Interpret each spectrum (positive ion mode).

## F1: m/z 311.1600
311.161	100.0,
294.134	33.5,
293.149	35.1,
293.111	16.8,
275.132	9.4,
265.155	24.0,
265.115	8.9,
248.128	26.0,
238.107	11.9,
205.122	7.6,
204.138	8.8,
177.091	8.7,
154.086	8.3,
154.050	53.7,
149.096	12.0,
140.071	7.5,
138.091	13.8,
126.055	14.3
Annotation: Composition C15H23N2O5+; not identified further. RT = 208 s.
Peaks:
m/z 311.161 C15H23N2O5+ (precursor)
m/z 294.134 C15H20NO5+ loss of NH3
m/z 293.149 C15H21N2O4+ loss of H2O
m/z 265.155 C14H21N2O3+ loss of CH2O2
m/z 248.128 C14H18NO3+ loss of CH5NO2
m/z 238.107 C12H16NO4+ loss of C3H7NO
m/z 205.122 C13H17O2+
m/z 204.138 C13H18NO+
m/z 177.091 C11H13O2+
m/z 154.086 C8H12NO2+
m/z 154.050 C7H8NO3+
m/z 149.096 C10H13O+
m/z 140.071 C7H10NO2+
m/z 138.091 C8H12NO+
m/z 126.055 C6H8NO2+

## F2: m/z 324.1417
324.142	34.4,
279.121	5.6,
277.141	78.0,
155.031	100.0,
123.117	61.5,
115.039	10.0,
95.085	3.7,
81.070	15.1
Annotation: C14H23NNaO6+; most likely C14H23NO6 as [M+Na]+. No structure assigned. Class: Fatty Acyls. RT = 585 s.
Peaks:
m/z 324.142 C14H23NNaO6+ (precursor)
m/z 279.121 C13H20NaO5+ loss of CH3NO
m/z 155.031 C5H8NaO4+
m/z 123.117 C9H15+
m/z 115.039 C5H7O3+
m/z 81.070 C6H9+

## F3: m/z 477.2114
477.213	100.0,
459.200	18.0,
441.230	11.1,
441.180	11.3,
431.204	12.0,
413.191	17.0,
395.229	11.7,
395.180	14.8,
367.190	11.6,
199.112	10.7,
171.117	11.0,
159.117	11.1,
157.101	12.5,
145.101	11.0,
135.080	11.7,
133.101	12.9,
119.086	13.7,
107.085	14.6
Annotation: Composition C25H33O9+; not identified further. RT = 427 s.
Peaks:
m/z 477.213 C25H33O9+ (precursor)
m/z 459.200 C25H31O8+ loss of H2O
m/z 367.190 C23H27O4+
m/z 199.112 C14H15O+
m/z 171.117 C13H15+
m/z 159.117 C12H15+
m/z 157.101 C12H13+
m/z 145.101 C11H13+
m/z 135.080 C9H11O+
m/z 133.101 C10H13+
m/z 119.086 C9H11+
m/z 107.085 C8H11+

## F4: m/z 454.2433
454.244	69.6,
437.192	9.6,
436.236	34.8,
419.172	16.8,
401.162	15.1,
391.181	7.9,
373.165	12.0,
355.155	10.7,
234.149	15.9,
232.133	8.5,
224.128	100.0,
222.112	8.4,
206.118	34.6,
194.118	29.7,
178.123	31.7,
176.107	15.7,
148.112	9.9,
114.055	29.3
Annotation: Composition C23H36NO8+; not identified further. RT = 309 s.
Peaks:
m/z 454.244 C23H36NO8+ (precursor)
m/z 373.165 C21H25O6+ loss of C2H11NO2
m/z 355.155 C21H23O5+ loss of C2H13NO3
m/z 234.149 C14H20NO2+
m/z 232.133 C14H18NO2+
m/z 224.128 C12H18NO3+
m/z 222.112 C12H16NO3+
m/z 206.118 C12H16NO2+
m/z 194.118 C11H16NO2+
m/z 178.123 C11H16NO+
m/z 176.107 C11H14NO+
m/z 148.112 C10H14N+
m/z 114.055 C5H8NO2+

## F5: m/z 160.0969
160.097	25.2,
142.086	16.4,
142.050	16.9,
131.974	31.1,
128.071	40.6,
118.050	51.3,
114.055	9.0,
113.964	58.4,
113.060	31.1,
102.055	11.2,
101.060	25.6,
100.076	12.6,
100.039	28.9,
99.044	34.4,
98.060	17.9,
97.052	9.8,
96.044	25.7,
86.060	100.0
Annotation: C7H14NO3+; most likely C7H13NO3 as [M+H]+. No structure assigned. RT = 54 s.
Peaks:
m/z 160.097 C7H14NO3+ (precursor)
m/z 142.086 C7H12NO2+ loss of H2O
m/z 128.071 C6H10NO2+ loss of CH4O
m/z 118.050 C4H8NO3+ loss of C3H6
m/z 114.055 C5H8NO2+ loss of C2H6O
m/z 113.060 C6H9O2+ loss of CH5NO
m/z 102.055 C4H8NO2+ loss of C3H6O
m/z 101.060 C5H9O2+ loss of C2H5NO
m/z 100.076 C5H10NO+ loss of C2H4O2
m/z 100.039 C4H6NO2+ loss of C3H8O
m/z 99.044 C5H7O2+ loss of C2H7NO
m/z 98.060 C5H8NO+ loss of C2H6O2
m/z 96.044 C5H6NO+ loss of C2H8O2
m/z 86.060 C4H8NO+ loss of C3H6O2

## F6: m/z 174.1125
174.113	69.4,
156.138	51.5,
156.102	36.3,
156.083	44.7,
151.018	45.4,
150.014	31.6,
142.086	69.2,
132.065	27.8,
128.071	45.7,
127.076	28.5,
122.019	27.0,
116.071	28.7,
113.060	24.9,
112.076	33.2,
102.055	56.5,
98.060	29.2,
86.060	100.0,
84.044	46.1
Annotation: Composition C8H16NO3+; not identified further. RT = 56 s.
Peaks:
m/z 174.113 C8H16NO3+ (precursor)
m/z 156.102 C8H14NO2+ loss of H2O
m/z 142.086 C7H12NO2+ loss of CH4O
m/z 132.065 C5H10NO3+ loss of C3H6
m/z 128.071 C6H10NO2+ loss of C2H6O
m/z 127.076 C7H11O2+ loss of CH5NO
m/z 116.071 C5H10NO2+ loss of C3H6O
m/z 113.060 C6H9O2+ loss of C2H7NO
m/z 112.076 C6H10NO+ loss of C2H6O2
m/z 102.055 C4H8NO2+ loss of C4H8O
m/z 98.060 C5H8NO+ loss of C3H8O2
m/z 86.060 C4H8NO+ loss of C4H8O2
m/z 84.044 C4H6NO+ loss of C4H10O2

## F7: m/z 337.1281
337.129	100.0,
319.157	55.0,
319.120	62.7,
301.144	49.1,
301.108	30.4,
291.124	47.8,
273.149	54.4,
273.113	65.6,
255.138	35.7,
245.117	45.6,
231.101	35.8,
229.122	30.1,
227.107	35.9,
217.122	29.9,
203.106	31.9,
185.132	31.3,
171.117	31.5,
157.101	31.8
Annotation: Composition C17H21O7+; not identified further. RT = 278 s.
Peaks:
m/z 337.129 C17H21O7+ (precursor)
m/z 291.124 C16H19O5+ loss of CH2O2
m/z 273.113 C16H17O4+ loss of CH2O2 + H2O
m/z 245.117 C15H17O3+ loss of C2H4O4
m/z 231.101 C14H15O3+
m/z 229.122 C15H17O2+
m/z 227.107 C15H15O2+
m/z 217.122 C14H17O2+
m/z 203.106 C13H15O2+
m/z 185.132 C14H17+
m/z 171.117 C13H15+
m/z 157.101 C12H13+

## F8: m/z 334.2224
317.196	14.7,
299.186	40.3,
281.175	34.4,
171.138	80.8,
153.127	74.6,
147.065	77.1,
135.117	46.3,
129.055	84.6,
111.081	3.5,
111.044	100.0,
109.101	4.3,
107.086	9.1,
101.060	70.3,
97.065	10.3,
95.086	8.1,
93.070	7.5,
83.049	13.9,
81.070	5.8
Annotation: C16H32NO6+; most likely C16H28O6 as [M+NH4]+. No structure assigned. RT = 514 s.
Chance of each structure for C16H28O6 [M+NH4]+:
O=C(O)CCCCCCCCCOC(=O)CCCCC(=O)O (in silico) (17%)
not listed (83%)
Peaks:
m/z 317.196 C16H29O6+ loss of NH3
m/z 299.186 C16H27O5+ loss of H2O + NH3
m/z 281.175 C16H25O4+ loss of 2 H2O + NH3
m/z 171.138 C10H19O2+
m/z 153.127 C10H17O+
m/z 147.065 C6H11O4+
m/z 135.117 C10H15+
m/z 129.055 C6H9O3+
m/z 111.044 C6H7O2+
m/z 109.101 C8H13+
m/z 107.086 C8H11+
m/z 101.060 C5H9O2+
m/z 97.065 C6H9O+
m/z 95.086 C7H11+
m/z 93.070 C7H9+
m/z 83.049 C5H7O+
m/z 81.070 C6H9+

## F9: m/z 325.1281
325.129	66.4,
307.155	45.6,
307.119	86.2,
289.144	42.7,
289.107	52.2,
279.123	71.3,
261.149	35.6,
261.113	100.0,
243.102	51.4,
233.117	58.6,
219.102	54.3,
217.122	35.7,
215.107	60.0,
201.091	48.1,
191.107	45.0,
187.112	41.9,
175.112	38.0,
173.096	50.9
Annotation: C16H21O7+; most likely C16H20O7 as [M+H]+. No structure assigned. RT = 285 s.
Peaks:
m/z 325.129 C16H21O7+ (precursor)
m/z 307.119 C16H19O6+ loss of H2O
m/z 289.107 C16H17O5+ loss of 2 H2O
m/z 279.123 C15H19O5+ loss of CH2O2
m/z 261.113 C15H17O4+ loss of CH2O2 + H2O
m/z 243.102 C15H15O3+ loss of CH6O4
m/z 233.117 C14H17O3+ loss of C2H4O4
m/z 219.102 C13H15O3+
m/z 217.122 C14H17O2+
m/z 215.107 C14H15O2+
m/z 201.091 C13H13O2+
m/z 191.107 C12H15O2+
m/z 187.112 C13H15O+
m/z 175.112 C12H15O+
m/z 173.096 C12H13O+

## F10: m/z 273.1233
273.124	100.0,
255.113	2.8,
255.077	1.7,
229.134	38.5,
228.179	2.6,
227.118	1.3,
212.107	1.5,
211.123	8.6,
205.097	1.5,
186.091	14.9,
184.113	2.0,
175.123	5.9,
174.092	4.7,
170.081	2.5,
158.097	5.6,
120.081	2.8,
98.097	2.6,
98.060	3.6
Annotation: Composition C15H17N2O3+; not identified further. RT = 153 s.
Peaks:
m/z 273.124 C15H17N2O3+ (precursor)
m/z 255.113 C15H15N2O2+ loss of H2O
m/z 229.134 C14H17N2O+ loss of CO2
m/z 211.123 C14H15N2+ loss of CH2O3
m/z 186.091 C12H12NO+ loss of C3H5NO2
m/z 184.113 C13H14N+ loss of C2H3NO3
m/z 175.123 C11H15N2+ loss of C4H2O3
m/z 174.092 C11H12NO+ loss of C4H5NO2
m/z 170.081 C8H12NO3+
m/z 158.097 C11H12N+
m/z 120.081 C8H10N+
m/z 98.097 C6H12N+
m/z 98.060 C5H8NO+

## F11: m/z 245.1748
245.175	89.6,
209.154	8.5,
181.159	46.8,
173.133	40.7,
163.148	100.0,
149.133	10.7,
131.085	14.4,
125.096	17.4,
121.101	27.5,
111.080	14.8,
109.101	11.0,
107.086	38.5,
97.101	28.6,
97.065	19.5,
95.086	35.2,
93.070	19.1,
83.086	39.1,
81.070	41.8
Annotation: [M+H]+ of C13H24O4. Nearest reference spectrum Brassylic acid, O=C(O)CCCCCCCCCCCC(=O)O; the fit is partial, so an isomer is as likely. Chain, branch and double-bond positions are not determined. Belongs to Lipids and lipid-like molecules > Fatty Acyls. RT = 521 s.
Peaks:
m/z 245.175 C13H25O4+ (precursor)
m/z 209.154 C13H21O2+ loss of 2 H2O
m/z 181.159 C12H21O+ loss of CH2O2 + H2O
m/z 173.133 C13H17+ loss of H8O4
m/z 163.148 C12H19+ loss of CH6O4
m/z 149.133 C11H17+ loss of C2H8O4
m/z 131.085 C10H11+
m/z 125.096 C8H13O+
m/z 121.101 C9H13+
m/z 111.080 C7H11O+
m/z 109.101 C8H13+
m/z 107.086 C8H11+
m/z 97.101 C7H13+
m/z 97.065 C6H9O+
m/z 95.086 C7H11+
m/z 93.070 C7H9+
m/z 83.086 C6H11+
m/z 81.070 C6H9+

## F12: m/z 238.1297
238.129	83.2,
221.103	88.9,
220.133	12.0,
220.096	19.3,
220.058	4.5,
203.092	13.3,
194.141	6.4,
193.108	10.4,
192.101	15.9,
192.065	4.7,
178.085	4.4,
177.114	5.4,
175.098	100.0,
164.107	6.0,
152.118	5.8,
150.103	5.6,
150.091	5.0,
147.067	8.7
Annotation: Composition C10H16N5O2+; not identified further. RT = 219 s.
Peaks:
m/z 238.129 C10H16N5O2+ (precursor)
m/z 221.103 C10H13N4O2+ loss of NH3
m/z 220.096 C10H12N4O2+•
m/z 203.092 C10H11N4O+ loss of H2O + NH3
m/z 194.141 C9H16N5+ loss of CO2
m/z 193.108 C9H13N4O+ loss of CH3NO
m/z 192.101 C9H12N4O+•
m/z 175.098 C9H11N4+ loss of CH5NO2
m/z 152.118 C8H14N3+ loss of C2H2N2O2
m/z 150.103 C8H12N3+ loss of C2H4N2O2
m/z 147.067 C7H7N4+ loss of C3H9NO2

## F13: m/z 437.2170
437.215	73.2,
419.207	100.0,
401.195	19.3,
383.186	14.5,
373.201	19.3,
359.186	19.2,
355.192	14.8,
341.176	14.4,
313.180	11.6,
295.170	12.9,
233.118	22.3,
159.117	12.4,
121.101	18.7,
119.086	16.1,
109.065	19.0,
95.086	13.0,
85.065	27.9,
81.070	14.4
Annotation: Composition C23H33O8+; not identified further. RT = 480 s.
Peaks:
m/z 437.215 C23H33O8+ (precursor)
m/z 419.207 C23H31O7+ loss of H2O
m/z 383.186 C23H27O5+ loss of 3 H2O
m/z 373.201 C22H29O5+ loss of CH2O2 + H2O
m/z 359.186 C21H27O5+ loss of C2H6O3
m/z 341.176 C21H25O4+ loss of C2H8O4
m/z 313.180 C20H25O3+
m/z 233.118 C14H17O3+
m/z 159.117 C12H15+
m/z 121.101 C9H13+
m/z 119.086 C9H11+
m/z 109.065 C7H9O+
m/z 95.086 C7H11+
m/z 85.065 C5H9O+
m/z 81.070 C6H9+

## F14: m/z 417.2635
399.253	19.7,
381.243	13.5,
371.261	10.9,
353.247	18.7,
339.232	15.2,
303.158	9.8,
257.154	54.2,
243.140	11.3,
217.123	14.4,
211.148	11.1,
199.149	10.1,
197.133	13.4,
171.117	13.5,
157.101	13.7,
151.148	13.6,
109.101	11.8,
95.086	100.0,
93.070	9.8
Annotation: Composition C25H37O5+; not identified further. RT = 574 s.
Peaks:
m/z 399.253 C25H35O4+ loss of H2O
m/z 381.243 C25H33O3+ loss of 2 H2O
m/z 353.247 C24H33O2+ loss of CH2O2 + H2O
m/z 339.232 C23H31O2+ loss of C2H6O3
m/z 257.154 C17H21O2+
m/z 217.123 C14H17O2+
m/z 211.148 C16H19+
m/z 199.149 C15H19+
m/z 197.133 C15H17+
m/z 171.117 C13H15+
m/z 157.101 C12H13+
m/z 151.148 C11H19+
m/z 109.101 C8H13+
m/z 95.086 C7H11+
m/z 93.070 C7H9+

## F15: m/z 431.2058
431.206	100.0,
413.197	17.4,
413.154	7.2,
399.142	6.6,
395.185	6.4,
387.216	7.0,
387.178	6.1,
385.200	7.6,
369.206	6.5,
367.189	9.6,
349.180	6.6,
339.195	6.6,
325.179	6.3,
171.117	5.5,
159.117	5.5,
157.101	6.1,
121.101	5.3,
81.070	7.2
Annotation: Composition C24H31O7+; not identified further. RT = 471 s.
Peaks:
m/z 431.206 C24H31O7+ (precursor)
m/z 413.197 C24H29O6+ loss of H2O
m/z 395.185 C24H27O5+ loss of 2 H2O
m/z 387.216 C23H31O5+ loss of CO2
m/z 385.200 C23H29O5+ loss of CH2O2
m/z 369.206 C23H29O4+ loss of CH2O3
m/z 367.189 C23H27O4+ loss of CH2O2 + H2O
m/z 349.180 C23H25O3+ loss of CH6O4
m/z 339.195 C22H27O3+ loss of C2H4O4
m/z 325.179 C21H25O3+
m/z 171.117 C13H15+
m/z 159.117 C12H15+
m/z 157.101 C12H13+
m/z 121.101 C9H13+
m/z 81.070 C6H9+

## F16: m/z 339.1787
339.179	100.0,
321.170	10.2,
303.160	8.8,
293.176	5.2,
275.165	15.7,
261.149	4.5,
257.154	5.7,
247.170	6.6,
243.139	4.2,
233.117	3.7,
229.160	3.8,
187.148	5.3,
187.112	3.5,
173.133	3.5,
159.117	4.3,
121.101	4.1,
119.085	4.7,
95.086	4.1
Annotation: C18H27O6+; most likely C18H26O6 as [M+H]+. No structure assigned. RT = 499 s.
Peaks:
m/z 339.179 C18H27O6+ (precursor)
m/z 321.170 C18H25O5+ loss of H2O
m/z 303.160 C18H23O4+ loss of 2 H2O
m/z 275.165 C17H23O3+ loss of CH2O2 + H2O
m/z 261.149 C16H21O3+ loss of C2H6O3
m/z 257.154 C17H21O2+ loss of CH6O4
m/z 247.170 C16H23O2+ loss of C2H4O4
m/z 243.139 C16H19O2+ loss of C2H8O4
m/z 233.117 C14H17O3+
m/z 229.160 C16H21O+
m/z 187.148 C14H19+
m/z 187.112 C13H15O+
m/z 173.133 C13H17+
m/z 159.117 C12H15+
m/z 121.101 C9H13+
m/z 119.085 C9H11+
m/z 95.086 C7H11+

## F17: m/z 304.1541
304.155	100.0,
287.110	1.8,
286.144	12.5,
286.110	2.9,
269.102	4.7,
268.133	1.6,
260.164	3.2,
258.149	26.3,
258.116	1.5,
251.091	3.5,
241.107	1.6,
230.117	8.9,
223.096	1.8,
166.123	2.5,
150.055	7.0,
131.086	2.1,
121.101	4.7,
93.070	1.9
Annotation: C17H22NO4+; most likely C17H21NO4 as [M+H]+. No structure assigned. RT = 204 s.
Peaks:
m/z 304.155 C17H22NO4+ (precursor)
m/z 286.144 C17H20NO3+ loss of H2O
m/z 268.133 C17H18NO2+ loss of 2 H2O
m/z 260.164 C16H22NO2+ loss of CO2
m/z 258.149 C16H20NO2+ loss of CH2O2
m/z 230.117 C14H16NO2+ loss of C3H6O2
m/z 223.096 C12H15O4+ loss of C5H7N
m/z 166.123 C10H16NO+
m/z 150.055 C8H8NO2+
m/z 131.086 C10H11+
m/z 121.101 C9H13+
m/z 93.070 C7H9+

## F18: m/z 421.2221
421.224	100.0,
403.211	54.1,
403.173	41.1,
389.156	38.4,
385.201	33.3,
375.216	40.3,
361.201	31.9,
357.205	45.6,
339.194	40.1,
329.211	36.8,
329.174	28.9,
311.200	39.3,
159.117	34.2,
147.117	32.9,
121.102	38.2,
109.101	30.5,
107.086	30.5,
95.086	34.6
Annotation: Composition C23H33O7+; not identified further. RT = 512 s.
Peaks:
m/z 421.224 C23H33O7+ (precursor)
m/z 403.211 C23H31O6+ loss of H2O
m/z 385.201 C23H29O5+ loss of 2 H2O
m/z 375.216 C22H31O5+ loss of CH2O2
m/z 361.201 C21H29O5+ loss of C2H4O2
m/z 357.205 C22H29O4+ loss of CH2O2 + H2O
m/z 329.211 C21H29O3+ loss of C2H4O4
m/z 329.174 C20H25O4+ loss of C3H8O3
m/z 311.200 C21H27O2+
m/z 159.117 C12H15+
m/z 147.117 C11H15+
m/z 121.102 C9H13+
m/z 109.101 C8H13+
m/z 107.086 C8H11+
m/z 95.086 C7H11+

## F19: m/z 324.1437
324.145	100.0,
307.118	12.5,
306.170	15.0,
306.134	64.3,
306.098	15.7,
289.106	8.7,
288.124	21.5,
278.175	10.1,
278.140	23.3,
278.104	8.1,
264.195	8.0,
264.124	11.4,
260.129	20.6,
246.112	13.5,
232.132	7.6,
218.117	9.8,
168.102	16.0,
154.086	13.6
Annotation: Composition C16H22NO6+; not identified further. RT = 238 s.
Peaks:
m/z 324.145 C16H22NO6+ (precursor)
m/z 307.118 C16H19O6+ loss of NH3
m/z 306.134 C16H20NO5+ loss of H2O
m/z 264.124 C14H18NO4+ loss of C2H4O2
m/z 246.112 C14H16NO3+ loss of C2H6O3
m/z 218.117 C13H16NO2+
m/z 168.102 C9H14NO2+
m/z 154.086 C8H12NO2+

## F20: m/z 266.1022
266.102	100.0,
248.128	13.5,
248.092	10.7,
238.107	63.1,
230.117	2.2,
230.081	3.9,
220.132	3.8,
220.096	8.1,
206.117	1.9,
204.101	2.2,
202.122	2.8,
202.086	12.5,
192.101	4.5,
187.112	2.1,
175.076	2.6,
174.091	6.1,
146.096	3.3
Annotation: Composition C13H16NO5+; not identified further. RT = 208 s.
Peaks:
m/z 266.102 C13H16NO5+ (precursor)
m/z 248.092 C13H14NO4+ loss of H2O
m/z 238.107 C12H16NO4+ loss of CO
m/z 230.081 C13H12NO3+ loss of 2 H2O
m/z 220.096 C12H14NO3+ loss of CH2O2
m/z 202.086 C12H12NO2+ loss of CH2O2 + H2O
m/z 192.101 C11H14NO2+ loss of C2H2O3
m/z 175.076 C11H11O2+ loss of C2H5NO3
m/z 174.091 C11H12NO+ loss of C2H4O4
m/z 146.096 C10H12N+

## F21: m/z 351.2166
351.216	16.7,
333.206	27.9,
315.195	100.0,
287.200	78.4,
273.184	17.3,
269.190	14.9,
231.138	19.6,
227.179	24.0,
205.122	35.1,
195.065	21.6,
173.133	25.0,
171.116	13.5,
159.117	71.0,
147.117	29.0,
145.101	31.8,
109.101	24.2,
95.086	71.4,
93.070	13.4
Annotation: C20H31O5+; most likely C20H30O5 as [M+H]+. No structure assigned. RT = 529 s.
Peaks:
m/z 351.216 C20H31O5+ (precursor)
m/z 333.206 C20H29O4+ loss of H2O
m/z 315.195 C20H27O3+ loss of 2 H2O
m/z 287.200 C19H27O2+ loss of CH2O2 + H2O
m/z 273.184 C18H25O2+ loss of C2H6O3
m/z 269.190 C19H25O+ loss of CH6O4
m/z 231.138 C15H19O2+
m/z 227.179 C17H23+
m/z 205.122 C13H17O2+
m/z 195.065 C10H11O4+
m/z 173.133 C13H17+
m/z 171.116 C13H15+
m/z 159.117 C12H15+
m/z 147.117 C11H15+
m/z 145.101 C11H13+
m/z 109.101 C8H13+
m/z 95.086 C7H11+
m/z 93.070 C7H9+

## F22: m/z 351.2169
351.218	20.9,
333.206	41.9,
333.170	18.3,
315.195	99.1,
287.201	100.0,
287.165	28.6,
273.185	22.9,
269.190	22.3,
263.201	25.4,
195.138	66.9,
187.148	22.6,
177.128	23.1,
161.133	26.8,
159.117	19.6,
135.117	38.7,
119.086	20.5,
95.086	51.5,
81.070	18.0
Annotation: Composition C20H31O5+; not identified further. RT = 491 s.
Peaks:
m/z 351.218 C20H31O5+ (precursor)
m/z 333.206 C20H29O4+ loss of H2O
m/z 315.195 C20H27O3+ loss of 2 H2O
m/z 287.201 C19H27O2+ loss of CH2O2 + H2O
m/z 287.165 C18H23O3+ loss of C2H8O2
m/z 273.185 C18H25O2+ loss of C2H6O3
m/z 269.190 C19H25O+ loss of CH6O4
m/z 263.201 C17H27O2+ loss of C3H4O3
m/z 195.138 C12H19O2+
m/z 187.148 C14H19+
m/z 177.128 C12H17O+
m/z 161.133 C12H17+
m/z 159.117 C12H15+
m/z 135.117 C10H15+
m/z 119.086 C9H11+
m/z 95.086 C7H11+
m/z 81.070 C6H9+

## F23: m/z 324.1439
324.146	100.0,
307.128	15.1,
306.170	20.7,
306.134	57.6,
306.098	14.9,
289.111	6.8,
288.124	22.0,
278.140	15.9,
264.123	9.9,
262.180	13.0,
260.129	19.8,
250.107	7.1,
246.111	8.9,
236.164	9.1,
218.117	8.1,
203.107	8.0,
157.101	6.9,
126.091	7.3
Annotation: Composition C16H22NO6+; not identified further. RT = 214 s.
Peaks:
m/z 324.146 C16H22NO6+ (precursor)
m/z 306.134 C16H20NO5+ loss of H2O
m/z 288.124 C16H18NO4+ loss of 2 H2O
m/z 264.123 C14H18NO4+ loss of C2H4O2
m/z 260.129 C15H18NO3+ loss of CH2O2 + H2O
m/z 250.107 C13H16NO4+ loss of C3H6O2
m/z 236.164 C14H22NO2+ loss of C2O4
m/z 203.107 C13H15O2+
m/z 157.101 C12H13+
m/z 126.091 C7H12NO+

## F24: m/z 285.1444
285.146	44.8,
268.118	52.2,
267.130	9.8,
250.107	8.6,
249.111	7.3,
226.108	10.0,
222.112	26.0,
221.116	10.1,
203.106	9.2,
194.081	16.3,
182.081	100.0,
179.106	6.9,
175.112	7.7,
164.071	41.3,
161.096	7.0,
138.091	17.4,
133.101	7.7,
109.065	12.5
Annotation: Composition C13H21N2O5+; not identified further. RT = 217 s.
Peaks:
m/z 285.146 C13H21N2O5+ (precursor)
m/z 268.118 C13H18NO5+ loss of NH3
m/z 250.107 C13H16NO4+ loss of H2O + NH3
m/z 226.108 C11H16NO4+ loss of C2H5NO
m/z 222.112 C12H16NO3+ loss of CH5NO2
m/z 194.081 C10H12NO3+ loss of C3H9NO2
m/z 182.081 C9H12NO3+
m/z 179.106 C11H15O2+
m/z 175.112 C12H15O+
m/z 164.071 C9H10NO2+
m/z 161.096 C11H13O+
m/z 138.091 C8H12NO+
m/z 133.101 C10H13+
m/z 109.065 C7H9O+

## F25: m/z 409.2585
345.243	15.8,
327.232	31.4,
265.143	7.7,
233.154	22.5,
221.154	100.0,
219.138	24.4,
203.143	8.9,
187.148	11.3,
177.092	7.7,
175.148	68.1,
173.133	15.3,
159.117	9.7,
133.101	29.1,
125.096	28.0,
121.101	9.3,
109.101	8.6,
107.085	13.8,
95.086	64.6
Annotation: Composition C23H37O6+; not identified further. RT = 494 s.
Peaks:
m/z 345.243 C22H33O3+ loss of CH2O2 + H2O
m/z 327.232 C22H31O2+ loss of CH6O4
m/z 265.143 C15H21O4+
m/z 233.154 C15H21O2+
m/z 221.154 C14H21O2+
m/z 219.138 C14H19O2+
m/z 203.143 C14H19O+
m/z 187.148 C14H19+
m/z 177.092 C11H13O2+
m/z 175.148 C13H19+
m/z 173.133 C13H17+
m/z 159.117 C12H15+
m/z 133.101 C10H13+
m/z 125.096 C8H13O+
m/z 121.101 C9H13+
m/z 109.101 C8H13+
m/z 107.085 C8H11+
m/z 95.086 C7H11+

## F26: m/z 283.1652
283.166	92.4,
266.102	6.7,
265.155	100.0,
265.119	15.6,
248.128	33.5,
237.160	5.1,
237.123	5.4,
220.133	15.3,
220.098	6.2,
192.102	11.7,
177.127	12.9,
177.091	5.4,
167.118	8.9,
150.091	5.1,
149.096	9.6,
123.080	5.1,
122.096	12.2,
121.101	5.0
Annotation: Best ion formula, uncertain: C14H23N2O4+. RT = 187 s.
Peaks:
m/z 283.166 C14H23N2O4+ (precursor)
m/z 265.155 C14H21N2O3+ loss of H2O
m/z 248.128 C14H18NO3+ loss of H2O + NH3
m/z 237.160 C13H21N2O2+ loss of CH2O2
m/z 237.123 C12H17N2O3+ loss of C2H6O
m/z 220.133 C13H18NO2+ loss of CH5NO2
m/z 192.102 C11H14NO2+ loss of C3H9NO2
m/z 177.127 C12H17O+
m/z 177.091 C11H13O2+
m/z 167.118 C9H15N2O+
m/z 150.091 C9H12NO+
m/z 149.096 C10H13O+
m/z 123.080 C8H11O+
m/z 122.096 C8H12N+
m/z 121.101 C9H13+

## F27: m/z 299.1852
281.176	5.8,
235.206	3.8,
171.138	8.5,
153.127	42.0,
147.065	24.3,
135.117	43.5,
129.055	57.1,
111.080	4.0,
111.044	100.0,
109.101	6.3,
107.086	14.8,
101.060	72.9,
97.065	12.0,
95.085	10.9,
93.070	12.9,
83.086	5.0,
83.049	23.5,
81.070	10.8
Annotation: Composition C16H27O5+; not identified further. RT = 513 s.
Peaks:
m/z 171.138 C10H19O2+
m/z 153.127 C10H17O+
m/z 147.065 C6H11O4+
m/z 135.117 C10H15+
m/z 129.055 C6H9O3+
m/z 111.080 C7H11O+
m/z 111.044 C6H7O2+
m/z 109.101 C8H13+
m/z 107.086 C8H11+
m/z 101.060 C5H9O2+
m/z 97.065 C6H9O+
m/z 95.085 C7H11+
m/z 93.070 C7H9+
m/z 83.086 C6H11+
m/z 83.049 C5H7O+
m/z 81.070 C6H9+

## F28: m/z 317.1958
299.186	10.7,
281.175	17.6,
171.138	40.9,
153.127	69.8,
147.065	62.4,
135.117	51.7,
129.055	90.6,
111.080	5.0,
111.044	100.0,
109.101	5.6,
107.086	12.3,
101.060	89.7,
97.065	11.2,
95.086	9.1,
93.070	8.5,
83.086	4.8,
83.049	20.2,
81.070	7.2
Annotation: Level 3: related to the [M+H]+ ion of 3-hydroxydecanoyl glutamic acid, CCCCCCCC(O)CC(=O)NC(CCC(=O)O)C(=O)O, with +CH -N (-0.9952 Da). Formula C16H28O6, [M+H]+. Treat the relationship as a lead only. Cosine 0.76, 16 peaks. RT = 513 s.
Peaks:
m/z 299.186 C16H27O5+ loss of H2O
m/z 281.175 C16H25O4+ loss of 2 H2O
m/z 153.127 C10H17O+
m/z 147.065 C6H11O4+
m/z 135.117 C10H15+
m/z 129.055 C6H9O3+
m/z 109.101 C8H13+
m/z 107.086 C8H11+
m/z 101.060 C5H9O2+
m/z 97.065 C6H9O+
m/z 95.086 C7H11+
m/z 93.070 C7H9+
m/z 83.086 C6H11+
m/z 83.049 C5H7O+
m/z 81.070 C6H9+

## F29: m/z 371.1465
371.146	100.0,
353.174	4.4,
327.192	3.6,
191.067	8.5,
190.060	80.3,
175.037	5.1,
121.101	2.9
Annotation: C19H24NaO6+; most likely C19H24O6 as [M+Na]+. No structure assigned. RT = 534 s.
Peaks:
m/z 371.146 C19H24NaO6+ (precursor)
m/z 191.067 C9H12NaO3+
m/z 190.060 C9H11NaO3+•
m/z 175.037 C8H8NaO3+

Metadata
Source given for the study: environmental samples
Instrument: Q Exactive
Method: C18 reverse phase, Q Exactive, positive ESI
Extract: solid phase extraction (PPL), methanol
Material: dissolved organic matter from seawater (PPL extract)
Title: Lab ETNP 2017 and 2018
Keywords: DOM, marine metabolomes
